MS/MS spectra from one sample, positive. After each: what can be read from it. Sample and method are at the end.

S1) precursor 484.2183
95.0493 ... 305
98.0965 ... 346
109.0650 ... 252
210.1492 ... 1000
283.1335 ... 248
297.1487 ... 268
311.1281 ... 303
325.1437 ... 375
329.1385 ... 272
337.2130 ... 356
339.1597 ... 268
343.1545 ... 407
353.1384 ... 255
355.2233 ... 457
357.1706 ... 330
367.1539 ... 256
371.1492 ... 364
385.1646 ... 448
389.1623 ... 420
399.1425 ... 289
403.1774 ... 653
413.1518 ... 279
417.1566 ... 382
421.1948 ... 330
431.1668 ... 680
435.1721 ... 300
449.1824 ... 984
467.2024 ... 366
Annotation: Ion formula C23H34NO10+; adduct and structure open. It comes off at 5.9 min.
Assigned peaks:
  m/z 95.0493 C6H7O+
  m/z 109.0650 C7H9O+
  m/z 210.1492 C12H20NO2+
  m/z 325.1437 C20H21O4+
  m/z 339.1597 C21H23O4+
  m/z 343.1545 C20H23O5+
  m/z 353.1384 C21H21O5+
  m/z 357.1706 C21H25O5+
  m/z 367.1539 C22H23O5+
  m/z 371.1492 C21H23O6+
  m/z 385.1646 C22H25O6+ (CH9NO4 lost)
  m/z 399.1425 C22H23O7+ (CH11NO3 lost)
  m/z 403.1774 C22H27O7+ (CH7NO3 lost)
  m/z 417.1566 C22H25O8+ (CH9NO2 lost)
  m/z 421.1948 C18H31NO10+•
  m/z 449.1824 C23H29O9+ (H2O + NH3 lost)

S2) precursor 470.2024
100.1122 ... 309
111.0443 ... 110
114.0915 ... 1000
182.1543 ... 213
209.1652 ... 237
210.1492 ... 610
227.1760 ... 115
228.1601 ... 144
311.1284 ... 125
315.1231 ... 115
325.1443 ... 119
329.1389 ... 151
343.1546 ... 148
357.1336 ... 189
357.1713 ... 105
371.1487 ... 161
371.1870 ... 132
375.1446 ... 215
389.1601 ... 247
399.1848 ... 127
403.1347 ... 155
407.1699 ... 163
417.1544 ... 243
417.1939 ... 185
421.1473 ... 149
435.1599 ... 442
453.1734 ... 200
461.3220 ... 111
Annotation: Ion formula C22H32NO10+; adduct and structure open. It comes off at 5.9 min.
Assigned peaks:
  m/z 111.0443 C6H7O2+
  m/z 182.1543 C11H20NO+
  m/z 210.1492 C12H20NO2+
  m/z 228.1601 C12H22NO3+
  m/z 311.1284 C19H19O4+
  m/z 325.1443 C20H21O4+
  m/z 329.1389 C19H21O5+
  m/z 343.1546 C20H23O5+
  m/z 357.1336 C20H21O6+
  m/z 357.1713 C21H25O5+
  m/z 371.1487 C21H23O6+ (CH9NO4 lost)
  m/z 375.1446 C20H23O7+ (C2H9NO3 lost)
  m/z 389.1601 C21H25O7+ (CH7NO3 lost)
  m/z 407.1699 C21H27O8+ (CH5NO2 lost)
  m/z 417.1544 C22H25O8+ (2 H2O + NH3 lost)

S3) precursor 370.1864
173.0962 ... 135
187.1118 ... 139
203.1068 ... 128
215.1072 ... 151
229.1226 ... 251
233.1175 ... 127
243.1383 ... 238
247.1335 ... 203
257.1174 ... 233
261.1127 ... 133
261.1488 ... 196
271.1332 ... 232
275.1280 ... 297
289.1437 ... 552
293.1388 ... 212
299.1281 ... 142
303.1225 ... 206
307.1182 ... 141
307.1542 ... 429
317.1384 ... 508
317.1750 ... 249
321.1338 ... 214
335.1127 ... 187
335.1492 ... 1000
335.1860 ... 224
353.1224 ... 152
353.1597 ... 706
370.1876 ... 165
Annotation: C18H28NO7+; most likely C18H24O7 as [M+NH4]+. No structure assigned. It comes off at 5.9 min.
Assigned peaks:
  m/z 173.0962 C12H13O+
  m/z 187.1118 C13H15O+
  m/z 203.1068 C13H15O2+
  m/z 229.1226 C15H17O2+
  m/z 233.1175 C14H17O3+
  m/z 243.1383 C16H19O2+
  m/z 247.1335 C15H19O3+
  m/z 257.1174 C16H17O3+
  m/z 261.1127 C15H17O4+
  m/z 261.1488 C16H21O3+
  m/z 271.1332 C17H19O3+ (CH9NO4 lost)
  m/z 275.1280 C16H19O4+ (C2H9NO3 lost)
  m/z 289.1437 C17H21O4+ (CH7NO3 lost)
  m/z 293.1388 C16H21O5+ (C2H7NO2 lost)
  m/z 299.1281 C18H19O4+ (H9NO3 lost)
  m/z 303.1225 C17H19O5+ (CH9NO2 lost)
  m/z 307.1182 C16H19O6+ (C2H9NO lost)
  m/z 307.1542 C17H23O5+ (CH5NO2 lost)
  m/z 317.1384 C18H21O5+ (2 H2O + NH3 lost)
  m/z 321.1338 C17H21O6+ (CH7NO lost)
  m/z 335.1492 C18H23O6+ (H2O + NH3 lost)
  m/z 353.1597 C18H25O7+ (NH3 lost)
  m/z 370.1876 C18H28NO7+ (precursor)

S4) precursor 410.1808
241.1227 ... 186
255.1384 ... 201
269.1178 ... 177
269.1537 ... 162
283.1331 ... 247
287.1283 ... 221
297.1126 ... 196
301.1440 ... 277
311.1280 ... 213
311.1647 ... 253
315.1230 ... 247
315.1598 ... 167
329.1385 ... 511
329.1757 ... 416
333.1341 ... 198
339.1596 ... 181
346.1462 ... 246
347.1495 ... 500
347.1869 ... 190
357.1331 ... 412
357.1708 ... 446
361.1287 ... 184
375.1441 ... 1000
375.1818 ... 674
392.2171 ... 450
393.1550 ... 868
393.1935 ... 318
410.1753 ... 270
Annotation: C20H28NO8+; most likely C20H24O8 as [M+NH4]+. No structure assigned. It comes off at 5.9 min.
Assigned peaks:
  m/z 241.1227 C16H17O2+
  m/z 255.1384 C17H19O2+
  m/z 269.1178 C17H17O3+
  m/z 269.1537 C18H21O2+
  m/z 283.1331 C18H19O3+
  m/z 287.1283 C17H19O4+
  m/z 297.1126 C18H17O4+
  m/z 301.1440 C18H21O4+
  m/z 311.1280 C19H19O4+ (CH9NO4 lost)
  m/z 315.1230 C18H19O5+ (C2H9NO3 lost)
  m/z 315.1598 C19H23O4+ (CH5NO4 lost)
  m/z 329.1385 C19H21O5+ (CH7NO3 lost)
  m/z 333.1341 C18H21O6+ (C2H7NO2 lost)
  m/z 347.1495 C19H23O6+ (CH5NO2 lost)
  m/z 357.1331 C20H21O6+ (2 H2O + NH3 lost)
  m/z 361.1287 C19H21O7+ (CH7NO lost)
  m/z 375.1441 C20H23O7+ (H2O + NH3 lost)
  m/z 393.1550 C20H25O8+ (NH3 lost)

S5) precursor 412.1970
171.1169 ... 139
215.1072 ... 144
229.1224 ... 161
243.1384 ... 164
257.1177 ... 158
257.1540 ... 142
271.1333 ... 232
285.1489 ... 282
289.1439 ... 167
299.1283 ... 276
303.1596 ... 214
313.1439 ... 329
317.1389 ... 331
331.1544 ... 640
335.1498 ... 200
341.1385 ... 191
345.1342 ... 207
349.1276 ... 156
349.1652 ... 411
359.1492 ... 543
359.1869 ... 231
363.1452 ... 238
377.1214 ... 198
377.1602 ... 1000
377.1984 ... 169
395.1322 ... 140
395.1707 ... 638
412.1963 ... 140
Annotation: C20H30NO8+; most likely C20H26O8 as [M+NH4]+. No structure assigned. It comes off at 6.0 min.
Assigned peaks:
  m/z 171.1169 C13H15+
  m/z 215.1072 C14H15O2+
  m/z 229.1224 C15H17O2+
  m/z 243.1384 C16H19O2+
  m/z 257.1540 C17H21O2+
  m/z 271.1333 C17H19O3+
  m/z 285.1489 C18H21O3+
  m/z 289.1439 C17H21O4+
  m/z 299.1283 C18H19O4+
  m/z 303.1596 C18H23O4+
  m/z 313.1439 C19H21O4+ (CH9NO4 lost)
  m/z 317.1389 C18H21O5+ (C2H9NO3 lost)
  m/z 331.1544 C19H23O5+ (CH7NO3 lost)
  m/z 335.1498 C18H23O6+ (C2H7NO2 lost)
  m/z 341.1385 C20H21O5+ (H9NO3 lost)
  m/z 345.1342 C19H21O6+ (CH9NO2 lost)
  m/z 349.1276 C18H21O7+ (C2H9NO lost)
  m/z 349.1652 C19H25O6+ (CH5NO2 lost)
  m/z 359.1492 C20H23O6+ (2 H2O + NH3 lost)
  m/z 363.1452 C19H23O7+ (CH7NO lost)
  m/z 377.1602 C20H25O7+ (H2O + NH3 lost)
  m/z 395.1707 C20H27O8+ (NH3 lost)
  m/z 412.1963 C20H30NO8+ (precursor)

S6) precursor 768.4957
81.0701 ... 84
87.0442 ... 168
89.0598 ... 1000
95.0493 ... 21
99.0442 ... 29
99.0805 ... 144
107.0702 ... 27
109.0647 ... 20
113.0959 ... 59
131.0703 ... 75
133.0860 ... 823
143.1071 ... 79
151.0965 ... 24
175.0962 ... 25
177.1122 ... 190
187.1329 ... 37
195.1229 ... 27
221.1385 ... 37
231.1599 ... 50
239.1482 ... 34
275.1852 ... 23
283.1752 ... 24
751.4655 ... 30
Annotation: C34H74NO17+; most likely C34H70O17 as [M+NH4]+. No structure assigned. Class: Organooxygen compounds. It comes off at 6.0 min.
Assigned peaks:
  m/z 81.0701 C6H9+
  m/z 87.0442 C4H7O2+
  m/z 89.0598 C4H9O2+
  m/z 99.0805 C6H11O+
  m/z 113.0959 C7H13O+
  m/z 131.0703 C6H11O3+
  m/z 133.0860 C6H13O3+
  m/z 143.1071 C8H15O2+
  m/z 177.1122 C8H17O4+
  m/z 231.1599 C12H23O4+
Chance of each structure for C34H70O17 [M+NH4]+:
  CCC(CO)(COCCOCCOCCOCCOCCOCCOCCO)COCCOCCOCCOCCOCCOCCOCCO (in silico) (0.07)
  CCC(COCCOCCOCCOCCO)(COCCOCCOCCOCCOCCO)COCCOCCOCCOCCOCCO (in silico) (0.04)
  not listed (0.89)

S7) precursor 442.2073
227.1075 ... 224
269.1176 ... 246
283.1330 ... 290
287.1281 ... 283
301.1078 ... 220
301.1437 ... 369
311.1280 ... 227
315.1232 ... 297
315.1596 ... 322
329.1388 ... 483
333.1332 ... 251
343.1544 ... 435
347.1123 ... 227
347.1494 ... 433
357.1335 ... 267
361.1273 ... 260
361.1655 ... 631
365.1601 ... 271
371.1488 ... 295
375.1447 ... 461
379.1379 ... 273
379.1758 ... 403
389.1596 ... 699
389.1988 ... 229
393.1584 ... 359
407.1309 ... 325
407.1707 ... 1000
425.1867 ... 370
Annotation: C21H32NO9+; most likely C21H28O9 as [M+NH4]+. No structure assigned. It comes off at 6.0 min.
Assigned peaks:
  m/z 227.1075 C15H15O2+
  m/z 283.1330 C18H19O3+
  m/z 301.1437 C18H21O4+
  m/z 311.1280 C19H19O4+
  m/z 315.1232 C18H19O5+
  m/z 315.1596 C19H23O4+
  m/z 329.1388 C19H21O5+
  m/z 333.1332 C18H21O6+
  m/z 343.1544 C20H23O5+ (CH9NO4 lost)
  m/z 347.1123 C18H19O7+ (C3H13NO2 lost)
  m/z 347.1494 C19H23O6+ (C2H9NO3 lost)
  m/z 357.1335 C20H21O6+ (CH11NO3 lost)
  m/z 361.1273 C19H21O7+ (C2H11NO2 lost)
  m/z 361.1655 C20H25O6+ (CH7NO3 lost)
  m/z 365.1601 C19H25O7+ (C2H7NO2 lost)
  m/z 371.1488 C21H23O6+ (H9NO3 lost)
  m/z 375.1447 C20H23O7+ (CH9NO2 lost)
  m/z 379.1379 C19H23O8+ (C2H9NO lost)
  m/z 379.1758 C20H27O7+ (CH5NO2 lost)
  m/z 389.1596 C21H25O7+ (2 H2O + NH3 lost)
  m/z 407.1707 C21H27O8+ (H2O + NH3 lost)

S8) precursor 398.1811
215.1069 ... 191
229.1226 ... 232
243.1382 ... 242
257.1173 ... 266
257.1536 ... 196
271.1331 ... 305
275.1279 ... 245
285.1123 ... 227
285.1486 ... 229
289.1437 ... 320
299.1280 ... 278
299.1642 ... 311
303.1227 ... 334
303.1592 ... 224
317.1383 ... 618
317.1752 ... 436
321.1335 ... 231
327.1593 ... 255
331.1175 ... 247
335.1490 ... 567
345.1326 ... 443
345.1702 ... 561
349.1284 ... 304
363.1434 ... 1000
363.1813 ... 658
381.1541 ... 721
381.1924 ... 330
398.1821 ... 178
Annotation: C19H28NO8+; most likely C19H24O8 as [M+NH4]+. No structure assigned. It comes off at 6.0 min.
Assigned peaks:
  m/z 215.1069 C14H15O2+
  m/z 229.1226 C15H17O2+
  m/z 243.1382 C16H19O2+
  m/z 257.1173 C16H17O3+
  m/z 257.1536 C17H21O2+
  m/z 271.1331 C17H19O3+
  m/z 275.1279 C16H19O4+
  m/z 285.1123 C17H17O4+
  m/z 285.1486 C18H21O3+
  m/z 289.1437 C17H21O4+
  m/z 299.1280 C18H19O4+ (CH9NO4 lost)
  m/z 303.1227 C17H19O5+ (C2H9NO3 lost)
  m/z 303.1592 C18H23O4+ (CH5NO4 lost)
  m/z 317.1383 C18H21O5+ (CH7NO3 lost)
  m/z 321.1335 C17H21O6+ (C2H7NO2 lost)
  m/z 331.1175 C18H19O6+ (CH9NO2 lost)
  m/z 335.1490 C18H23O6+ (CH5NO2 lost)
  m/z 345.1326 C19H21O6+ (2 H2O + NH3 lost)
  m/z 349.1284 C18H21O7+ (CH7NO lost)
  m/z 363.1434 C19H23O7+ (H2O + NH3 lost)
  m/z 381.1541 C19H25O8+ (NH3 lost)
  m/z 398.1821 C19H28NO8+ (precursor)

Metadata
Source given for the study: environmental samples
Acquired on: Q Exactive
Study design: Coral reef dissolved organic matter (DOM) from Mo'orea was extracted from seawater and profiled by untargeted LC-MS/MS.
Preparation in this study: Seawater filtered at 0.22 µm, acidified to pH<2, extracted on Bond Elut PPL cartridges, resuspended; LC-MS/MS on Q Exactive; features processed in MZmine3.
Material: seawater DOM (PPL extract)
Setting: coral reef, Mo'orea
Method: Q Exactive LC-MS/MS, PPL extract
Dataset: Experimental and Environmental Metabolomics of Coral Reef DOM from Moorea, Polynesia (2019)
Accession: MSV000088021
